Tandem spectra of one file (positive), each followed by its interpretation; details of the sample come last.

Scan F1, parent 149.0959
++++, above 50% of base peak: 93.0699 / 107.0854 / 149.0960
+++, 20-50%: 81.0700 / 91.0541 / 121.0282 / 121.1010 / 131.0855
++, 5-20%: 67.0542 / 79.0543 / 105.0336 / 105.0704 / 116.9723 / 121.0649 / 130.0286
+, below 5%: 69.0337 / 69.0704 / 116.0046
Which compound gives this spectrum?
Composition C10H13O+; not identified further. Eluted at 6.1 min.
Peak assignments: 67.0542: C5H7+ loss of C5H6O | 69.0337: C4H5O+ loss of C6H8 | 69.0704: C5H9+ loss of C5H4O | 79.0543: C6H7+ loss of C4H6O | 81.0700: C6H9+ loss of C4H4O | 91.0541: C7H7+ loss of C3H6O | 93.0699: C7H9+ loss of C3H4O | 105.0336: C7H5O+ loss of C3H8 | 105.0704: C8H9+ loss of C2H4O | 107.0854: C8H11+ loss of C2H2O | 121.0649: C8H9O+ loss of C2H4 | 121.1010: C9H13+ loss of CO | 131.0855: C10H11+ loss of H2O | 149.0960: precursor

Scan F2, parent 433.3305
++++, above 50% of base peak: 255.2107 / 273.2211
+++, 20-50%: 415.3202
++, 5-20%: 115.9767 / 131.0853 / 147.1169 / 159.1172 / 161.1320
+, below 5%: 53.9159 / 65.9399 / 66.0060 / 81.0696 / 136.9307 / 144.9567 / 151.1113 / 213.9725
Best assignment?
Composition C27H45O4+; not identified further. Eluted at 6.1 min.
Peak assignments: 81.0696: C6H9+ | 131.0853: C10H11+ | 147.1169: C11H15+ | 151.1113: C10H15O+ | 159.1172: C12H15+ | 161.1320: C12H17+ | 255.2107: C19H27+ | 273.2211: C19H29O+ | 415.3202: C27H43O3+ loss of H2O

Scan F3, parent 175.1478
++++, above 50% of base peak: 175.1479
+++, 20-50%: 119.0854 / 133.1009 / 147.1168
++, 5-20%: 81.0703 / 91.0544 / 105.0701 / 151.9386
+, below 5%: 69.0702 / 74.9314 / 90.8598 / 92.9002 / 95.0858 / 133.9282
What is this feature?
Composition C13H19+; not identified further. Eluted at 6.1 min.
Peak assignments: 69.0702: C5H9+ | 81.0703: C6H9+ loss of C7H10 | 91.0544: C7H7+ loss of C6H12 | 95.0858: C7H11+ loss of C6H8 | 105.0701: C8H9+ loss of C5H10 | 119.0854: C9H11+ loss of C4H8 | 133.1009: C10H13+ loss of C3H6 | 147.1168: C11H15+ loss of C2H4 | 175.1479: precursor

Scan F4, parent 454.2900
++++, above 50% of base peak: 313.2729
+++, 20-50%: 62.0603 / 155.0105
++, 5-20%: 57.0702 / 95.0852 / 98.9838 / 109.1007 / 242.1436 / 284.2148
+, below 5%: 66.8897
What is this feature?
Level 3: LPE 16:0 | C21H44NO7P | [M+H]+. The spectrum gives chain length, not branching or attachment site. Eluted at 6.2 min.
Peak assignments: 57.0702: C4H9+ | 62.0603: C2H8NO+ | 95.0852: C7H11+ | 98.9838: H4O4P+ | 109.1007: C8H13+ | 155.0105: C3H8O5P+ | 313.2729: C19H37O3+

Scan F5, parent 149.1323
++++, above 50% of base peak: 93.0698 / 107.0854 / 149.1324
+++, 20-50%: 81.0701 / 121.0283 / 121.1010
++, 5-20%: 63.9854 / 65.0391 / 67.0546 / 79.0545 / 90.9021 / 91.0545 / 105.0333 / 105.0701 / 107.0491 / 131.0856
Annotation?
Composition C11H17+; not identified further. Eluted at 6.2 min.
Peak assignments: 65.0391: C5H5+ loss of C6H12 | 67.0546: C5H7+ loss of C6H10 | 79.0545: C6H7+ loss of C5H10 | 81.0701: C6H9+ loss of C5H8 | 91.0545: C7H7+ loss of C4H10 | 93.0698: C7H9+ loss of C4H8 | 105.0701: C8H9+ loss of C3H8 | 107.0854: C8H11+ loss of C3H6 | 121.1010: C9H13+ loss of C2H4 | 149.1324: precursor

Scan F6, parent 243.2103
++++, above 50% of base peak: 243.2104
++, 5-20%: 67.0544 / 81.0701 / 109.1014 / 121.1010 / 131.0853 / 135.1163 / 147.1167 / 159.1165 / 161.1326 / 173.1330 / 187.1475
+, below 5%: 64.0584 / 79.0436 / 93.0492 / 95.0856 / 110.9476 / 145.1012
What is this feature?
Composition C18H27+; not identified further. Eluted at 6.2 min.
Peak assignments: 67.0544: C5H7+ | 81.0701: C6H9+ | 95.0856: C7H11+ | 109.1014: C8H13+ | 121.1010: C9H13+ | 131.0853: C10H11+ | 135.1163: C10H15+ | 145.1012: C11H13+ loss of C7H14 | 147.1167: C11H15+ loss of C7H12 | 159.1165: C12H15+ loss of C6H12 | 161.1326: C12H17+ loss of C6H10 | 173.1330: C13H17+ loss of C5H10 | 187.1475: C14H19+ loss of C4H8 | 243.2104: precursor
Structure candidates for C18H28O [M+H-H2O]+, most likely first: CCC=CCC=CCC=CC=CC(O)CC=CCC (in silico), p=4% | CCC=CCC=CC=CC(O)CC=CCC=CCC (in silico), p=3% | CCC=CCC=CCC=CCC=CC=CC(O)CC (in silico), p=3% | other, p=90%

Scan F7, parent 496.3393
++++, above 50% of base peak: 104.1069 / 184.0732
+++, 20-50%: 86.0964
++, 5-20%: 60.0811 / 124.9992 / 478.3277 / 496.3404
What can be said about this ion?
lysophosphatidylcholine; LPC 16:0; C24H50NO7P; [M+H]+. Branching and the place of the chain on the backbone are not determined. Eluted at 6.2 min.
Peak assignments: 60.0811: C3H10N+ | 86.0964: C5H12N+ | 104.1069: C5H14NO+ | 124.9992: C2H6O4P+ | 184.0732: C5H15NO4P+ | 478.3277: C24H49NO6P+ loss of H2O | 496.3404: precursor

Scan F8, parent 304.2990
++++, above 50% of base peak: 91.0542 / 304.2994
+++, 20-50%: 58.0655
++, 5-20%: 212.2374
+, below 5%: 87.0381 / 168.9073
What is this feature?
Benzododecinium, CCCCCCCCCCCC[N+](C)(C)Cc1ccccc1 or a close isomer (C21H38N, [M]+). Likely class: Benzene and substituted derivatives. Eluted at 6.3 min.
Peak assignments: 58.0655: C3H8N+ | 91.0542: C7H7+ | 212.2374: C14H30N+ loss of C7H8 | 304.2994: precursor
Structure candidates for C21H38N [M]+, most likely first: Benzododecinium, CCCCCCCCCCCC[N+](C)(C)Cc1ccccc1, p=97% | other, p=3%

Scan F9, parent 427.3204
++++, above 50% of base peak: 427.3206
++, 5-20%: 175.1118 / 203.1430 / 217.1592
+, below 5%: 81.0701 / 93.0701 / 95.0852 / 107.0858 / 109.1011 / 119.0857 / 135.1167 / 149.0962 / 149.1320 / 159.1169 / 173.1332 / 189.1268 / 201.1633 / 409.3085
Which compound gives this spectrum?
Composition C28H43O3+; not identified further. Eluted at 6.3 min.
Peak assignments: 81.0701: C6H9+ | 93.0701: C7H9+ | 95.0852: C7H11+ | 107.0858: C8H11+ | 109.1011: C8H13+ | 119.0857: C9H11+ | 135.1167: C10H15+ | 149.0962: C10H13O+ | 149.1320: C11H17+ | 159.1169: C12H15+ | 173.1332: C13H17+ | 175.1118: C12H15O+ | 189.1268: C13H17O+ | 201.1633: C15H21+ | 203.1430: C14H19O+ | 217.1592: C15H21O+ | 409.3085: C28H41O2+ loss of H2O | 427.3206: precursor

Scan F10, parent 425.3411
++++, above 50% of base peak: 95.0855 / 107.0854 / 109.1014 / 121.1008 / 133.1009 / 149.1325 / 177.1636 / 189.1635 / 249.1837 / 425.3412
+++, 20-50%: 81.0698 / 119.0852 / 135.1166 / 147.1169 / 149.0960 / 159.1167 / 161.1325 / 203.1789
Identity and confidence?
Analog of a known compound (CC(=CCCC(C)C1CCC2(C)C3=CCC4C(C)(C)C(=O)CCC4(C)C3CCC12C)C(=O)O); mass difference -30.0106, -CH2O. (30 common, 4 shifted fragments) Ion C29H45O2+, neutral C29H44O2. The scaffold is a hypothesis. Eluted at 6.3 min.
Peak assignments: 81.0698: C6H9+ | 95.0855: C7H11+ | 107.0854: C8H11+ | 109.1014: C8H13+ | 119.0852: C9H11+ | 121.1008: C9H13+ | 133.1009: C10H13+ | 135.1166: C10H15+ | 147.1169: C11H15+ | 149.0960: C10H13O+ | 149.1325: C11H17+ | 159.1167: C12H15+ | 161.1325: C12H17+ | 177.1636: C13H21+ | 189.1635: C14H21+ | 203.1789: C15H23+ | 249.1837: C16H25O2+ | 425.3412: precursor

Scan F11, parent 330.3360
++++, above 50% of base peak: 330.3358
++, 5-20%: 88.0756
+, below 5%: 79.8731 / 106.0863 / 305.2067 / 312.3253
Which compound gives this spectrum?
Composition C20H44NO2+; not identified further. Eluted at 6.4 min.
Peak assignments: 88.0756: C4H10NO+ | 106.0863: C4H12NO2+ | 312.3253: C20H42NO+ loss of H2O | 330.3358: precursor
Structure candidates, most likely first: eicosanoate, CCCCCCCCCCCCCCCCCCCC(=O)O as [M+NH4]+, p=30% | 2-[hexadecyl(2-hydroxyethyl)amino]ethanol, CCCCCCCCCCCCCCCCN(CCO)CCO as [M+H]+, p=6% | Methyl nonadecanoate, CCCCCCCCCCCCCCCCCCC(=O)OC as [M+NH4]+, p=6% | other, p=58%

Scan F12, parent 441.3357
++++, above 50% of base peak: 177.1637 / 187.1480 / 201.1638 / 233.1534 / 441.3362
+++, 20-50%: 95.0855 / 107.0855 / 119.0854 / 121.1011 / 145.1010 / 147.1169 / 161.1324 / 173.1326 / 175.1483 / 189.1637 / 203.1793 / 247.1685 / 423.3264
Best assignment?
Composition C29H45O3+; not identified further. Likely class: Prenol lipids. Eluted at 6.5 min.
Peak assignments: 95.0855: C7H11+ | 107.0855: C8H11+ | 119.0854: C9H11+ | 121.1011: C9H13+ | 145.1010: C11H13+ | 147.1169: C11H15+ | 161.1324: C12H17+ | 173.1326: C13H17+ | 175.1483: C13H19+ | 177.1637: C13H21+ | 187.1480: C14H19+ | 189.1637: C14H21+ | 201.1638: C15H21+ | 203.1793: C15H23+ | 233.1534: C15H21O2+ | 247.1685: C16H23O2+ | 423.3264: C29H43O2+ loss of H2O | 441.3362: precursor

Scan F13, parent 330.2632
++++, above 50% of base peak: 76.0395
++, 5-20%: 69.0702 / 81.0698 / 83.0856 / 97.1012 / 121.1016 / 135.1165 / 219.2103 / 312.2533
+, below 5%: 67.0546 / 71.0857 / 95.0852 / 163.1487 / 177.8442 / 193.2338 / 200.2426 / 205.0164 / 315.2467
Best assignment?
Tentative: 3-hydroxyhexadecanoyl glycine (C18H35NO4, [M+H]+), CCCCCCCCCCCCCC(O)CC(=O)NCC(=O)O, or a close isomer. Chain, branch and double-bond positions are not determined. Eluted at 6.5 min.
Peak assignments: 67.0546: C5H7+ | 69.0702: C5H9+ | 71.0857: C5H11+ | 76.0395: C2H6NO2+ | 81.0698: C6H9+ | 83.0856: C6H11+ | 95.0852: C7H11+ | 97.1012: C7H13+ | 121.1016: C9H13+ | 135.1165: C10H15+ | 163.1487: C12H19+ | 219.2103: C16H27+ | 312.2533: C18H34NO3+ loss of H2O

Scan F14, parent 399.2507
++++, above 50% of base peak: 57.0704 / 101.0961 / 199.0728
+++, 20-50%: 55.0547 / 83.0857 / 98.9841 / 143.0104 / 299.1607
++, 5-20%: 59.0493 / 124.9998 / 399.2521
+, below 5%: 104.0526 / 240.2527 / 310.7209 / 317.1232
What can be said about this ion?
C18H39O7P, seen as [M+H]+; assigned to Tri(butoxyethyl)phosphate, CCCCOCCOP(=O)(OCCOCCCC)OCCOCCCC. Likely class: Organic phosphoric acids and derivatives. Eluted at 6.5 min.
Peak assignments: 55.0547: C4H7+ | 57.0704: C4H9+ | 59.0493: C3H7O+ | 83.0857: C6H11+ | 98.9841: H4O4P+ | 101.0961: C6H13O+ | 124.9998: C2H6O4P+ | 143.0104: C2H8O5P+ | 199.0728: C6H16O5P+ | 299.1607: C12H28O6P+ | 399.2521: precursor
Structure candidates for C18H39O7P [M+H]+, most likely first: Tri(butoxyethyl)phosphate, CCCCOCCOP(=O)(OCCOCCCC)OCCOCCCC, p=97% | other, p=3%

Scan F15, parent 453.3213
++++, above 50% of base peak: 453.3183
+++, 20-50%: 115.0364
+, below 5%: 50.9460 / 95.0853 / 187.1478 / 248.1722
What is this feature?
No annotation. Eluted at 6.5 min.

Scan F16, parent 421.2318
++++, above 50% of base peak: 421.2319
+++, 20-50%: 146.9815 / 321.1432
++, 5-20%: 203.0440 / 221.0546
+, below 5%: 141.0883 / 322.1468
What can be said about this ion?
C18H39NaO7P+; most likely C18H39O7P as [M+Na]+. No structure assigned. Eluted at 6.6 min.
Peak assignments: 141.0883: C6H14NaO2+ | 146.9815: C2H5NaO4P+ | 203.0440: C6H13NaO4P+ | 221.0546: C6H15NaO5P+ | 321.1432: C12H27NaO6P+ | 421.2319: precursor
Structure candidates for C18H39O7P [M+Na]+, most likely first: Tri(butoxyethyl)phosphate, CCCCOCCOP(=O)(OCCOCCCC)OCCOCCCC, p=17% | other, p=83%

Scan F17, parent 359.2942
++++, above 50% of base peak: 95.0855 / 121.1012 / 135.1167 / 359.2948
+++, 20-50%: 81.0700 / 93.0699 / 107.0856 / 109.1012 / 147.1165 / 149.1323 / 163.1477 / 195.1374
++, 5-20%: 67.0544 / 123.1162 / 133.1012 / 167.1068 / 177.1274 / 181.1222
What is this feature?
[M+H-H2O]+ of Lithocholic acid (C24H40O3); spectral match. CC(CCC(=O)O)C1CCC2C3CCC4CC(O)CCC4(C)C3CCC12C. Eluted at 6.7 min.
Peak assignments: 67.0544: C5H7+ | 81.0700: C6H9+ | 93.0699: C7H9+ | 95.0855: C7H11+ | 107.0856: C8H11+ | 109.1012: C8H13+ | 121.1012: C9H13+ | 123.1162: C9H15+ | 133.1012: C10H13+ | 135.1167: C10H15+ | 147.1165: C11H15+ | 149.1323: C11H17+ | 163.1477: C12H19+ | 167.1068: C10H15O2+ | 177.1274: C12H17O+ | 181.1222: C11H17O2+ | 195.1374: C12H19O2+ | 359.2948: precursor

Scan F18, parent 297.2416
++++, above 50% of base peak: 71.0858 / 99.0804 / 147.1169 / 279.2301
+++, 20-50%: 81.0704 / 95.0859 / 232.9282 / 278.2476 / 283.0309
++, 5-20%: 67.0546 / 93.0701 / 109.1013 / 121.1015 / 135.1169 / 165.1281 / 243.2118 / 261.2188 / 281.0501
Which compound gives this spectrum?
Composition C18H33O3+; not identified further. Eluted at 6.7 min.
Peak assignments: 67.0546: C5H7+ | 71.0858: C5H11+ | 81.0704: C6H9+ | 93.0701: C7H9+ | 95.0859: C7H11+ | 99.0804: C6H11O+ | 109.1013: C8H13+ | 121.1015: C9H13+ | 135.1169: C10H15+ | 147.1169: C11H15+ | 165.1281: C11H17O+

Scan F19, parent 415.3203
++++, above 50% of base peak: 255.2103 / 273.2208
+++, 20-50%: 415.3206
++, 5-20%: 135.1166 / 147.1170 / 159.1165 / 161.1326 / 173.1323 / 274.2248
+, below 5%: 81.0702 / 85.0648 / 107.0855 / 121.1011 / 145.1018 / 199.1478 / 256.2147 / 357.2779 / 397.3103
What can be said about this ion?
Composition C27H43O3+; not identified further. Eluted at 6.8 min.
Peak assignments: 85.0648: C5H9O+ | 135.1166: C10H15+ | 147.1170: C11H15+ | 159.1165: C12H15+ | 161.1326: C12H17+ | 173.1323: C13H17+ | 255.2103: C19H27+ | 273.2208: C19H29O+ | 415.3206: precursor

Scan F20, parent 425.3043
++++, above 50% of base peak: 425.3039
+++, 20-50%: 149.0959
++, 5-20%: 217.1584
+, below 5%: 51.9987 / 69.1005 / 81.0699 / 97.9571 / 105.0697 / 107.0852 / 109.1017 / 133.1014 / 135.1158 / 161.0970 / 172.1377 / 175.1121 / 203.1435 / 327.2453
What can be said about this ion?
Composition C28H41O3+; not identified further. Eluted at 6.9 min.
Peak assignments: 81.0699: C6H9+ | 105.0697: C8H9+ | 107.0852: C8H11+ | 109.1017: C8H13+ | 133.1014: C10H13+ | 135.1158: C10H15+ | 149.0959: C10H13O+ | 175.1121: C12H15O+ | 203.1435: C14H19O+ | 217.1584: C15H21O+ | 425.3039: precursor

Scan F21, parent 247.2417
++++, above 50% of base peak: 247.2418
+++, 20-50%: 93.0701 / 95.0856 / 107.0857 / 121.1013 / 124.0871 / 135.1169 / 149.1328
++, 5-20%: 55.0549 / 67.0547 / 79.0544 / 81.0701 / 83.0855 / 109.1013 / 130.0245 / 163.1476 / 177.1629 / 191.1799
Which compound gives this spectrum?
Composition C18H31+; not identified further. Eluted at 6.9 min.
Peak assignments: 55.0549: C4H7+ | 67.0547: C5H7+ | 79.0544: C6H7+ | 81.0701: C6H9+ | 83.0855: C6H11+ | 93.0701: C7H9+ | 95.0856: C7H11+ | 107.0857: C8H11+ | 109.1013: C8H13+ | 121.1013: C9H13+ | 135.1169: C10H15+ | 149.1328: C11H17+ loss of C7H14 | 163.1476: C12H19+ loss of C6H12 | 177.1629: C13H21+ loss of C5H10 | 191.1799: C14H23+ loss of C4H8 | 247.2418: precursor

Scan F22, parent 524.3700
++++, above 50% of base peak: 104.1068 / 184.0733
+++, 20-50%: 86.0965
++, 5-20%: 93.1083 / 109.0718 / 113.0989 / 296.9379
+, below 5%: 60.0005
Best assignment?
LPC 18:0, C26H54NO7P, [M+H]+; lysophosphatidylcholine by its class-specific fragments. Branching and the place of the chain on the backbone are not determined. Eluted at 6.9 min.
Peak assignments: 86.0965: C5H12N+ | 104.1068: C5H14NO+ | 184.0733: C5H15NO4P+

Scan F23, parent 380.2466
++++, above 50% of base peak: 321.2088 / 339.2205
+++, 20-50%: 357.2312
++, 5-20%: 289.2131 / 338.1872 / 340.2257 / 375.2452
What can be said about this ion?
No confident match or formula. Eluted at 6.9 min.

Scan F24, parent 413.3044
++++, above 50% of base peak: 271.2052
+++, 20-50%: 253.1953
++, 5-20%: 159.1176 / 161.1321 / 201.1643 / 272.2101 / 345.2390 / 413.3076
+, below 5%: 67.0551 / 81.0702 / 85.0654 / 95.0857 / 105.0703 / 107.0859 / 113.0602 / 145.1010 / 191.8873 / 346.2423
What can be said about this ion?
Composition C27H41O3+; not identified further. Eluted at 7.0 min.
Peak assignments: 85.0654: C5H9O+ | 107.0859: C8H11+ | 159.1176: C12H15+ | 161.1321: C12H17+ | 201.1643: C15H21+ | 253.1953: C19H25+ | 271.2052: C19H27O+ | 413.3076: precursor
Structure candidates for C27H40O3 [M+H]+, most likely first: C=C1CCC2(OC1)OC1CC3C4CC=C5CCCC(O)C5(C)C4CCC3(C)C1C2C, p=7% | C=C1CCC2(OC1)OC1CC3C4CCC5CC(=O)CCC5(C)C4CCC3(C)C1C2C (in silico), p=6% | C=C1CCC2(OC1)OC1CC3C4CC(=O)C5CCCCC5(C)C4CCC3(C)C1C2C, p=3% | other, p=84%

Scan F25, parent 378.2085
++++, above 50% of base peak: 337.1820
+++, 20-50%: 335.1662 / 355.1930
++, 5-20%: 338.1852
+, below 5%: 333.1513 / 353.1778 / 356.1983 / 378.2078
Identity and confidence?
Unknown. Eluted at 7.0 min.

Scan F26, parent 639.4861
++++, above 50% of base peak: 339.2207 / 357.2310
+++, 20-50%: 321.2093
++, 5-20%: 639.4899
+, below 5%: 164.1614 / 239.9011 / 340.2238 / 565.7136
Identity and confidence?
No annotation. Eluted at 7.0 min.

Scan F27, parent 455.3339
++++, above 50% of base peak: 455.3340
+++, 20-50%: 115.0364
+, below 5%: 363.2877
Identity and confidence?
Composition C24H48NaO6+; not identified further. Likely class: Fatty Acyls. Eluted at 7.0 min.
Peak assignments: 115.0364: C3H8NaO3+ | 455.3340: precursor

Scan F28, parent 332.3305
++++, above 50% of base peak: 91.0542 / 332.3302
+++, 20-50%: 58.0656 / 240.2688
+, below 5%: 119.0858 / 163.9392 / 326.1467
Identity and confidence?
Composition C23H42N+; not identified further. Likely class: Benzene and substituted derivatives. Eluted at 7.0 min.
Peak assignments: 58.0656: C3H8N+ | 91.0542: C7H7+ | 119.0858: C9H11+ | 240.2688: C16H34N+ loss of C7H8 | 332.3302: precursor

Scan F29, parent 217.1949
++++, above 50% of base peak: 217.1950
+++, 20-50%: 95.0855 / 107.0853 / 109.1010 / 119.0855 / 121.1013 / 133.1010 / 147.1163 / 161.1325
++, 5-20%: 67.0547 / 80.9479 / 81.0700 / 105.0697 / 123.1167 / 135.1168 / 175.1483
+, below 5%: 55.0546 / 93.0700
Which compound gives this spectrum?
Composition C16H25+; not identified further. Eluted at 7.1 min.
Peak assignments: 55.0546: C4H7+ | 67.0547: C5H7+ | 81.0700: C6H9+ | 93.0700: C7H9+ | 95.0855: C7H11+ | 105.0697: C8H9+ | 107.0853: C8H11+ | 109.1010: C8H13+ | 119.0855: C9H11+ loss of C7H14 | 121.1013: C9H13+ loss of C7H12 | 123.1167: C9H15+ loss of C7H10 | 133.1010: C10H13+ loss of C6H12 | 135.1168: C10H15+ loss of C6H10 | 147.1163: C11H15+ loss of C5H10 | 161.1325: C12H17+ loss of C4H8 | 175.1483: C13H19+ loss of C3H6 | 217.1950: precursor

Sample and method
Organism: Mus musculus
Instrument: Q Exactive
Study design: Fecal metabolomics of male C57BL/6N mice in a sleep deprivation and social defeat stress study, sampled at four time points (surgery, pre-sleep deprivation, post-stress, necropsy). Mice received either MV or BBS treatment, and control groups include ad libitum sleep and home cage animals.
Sleep: sleep deprivation
Extract: methanol-water (1:1)
Method: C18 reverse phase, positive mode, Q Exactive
Latitude and longitude as deposited: 42.06 N, 87.67 W
Strain: C57BL/6N
Time: necropsy
Material: stool
Treatment: MV
Data set: ONR Primary - Stool
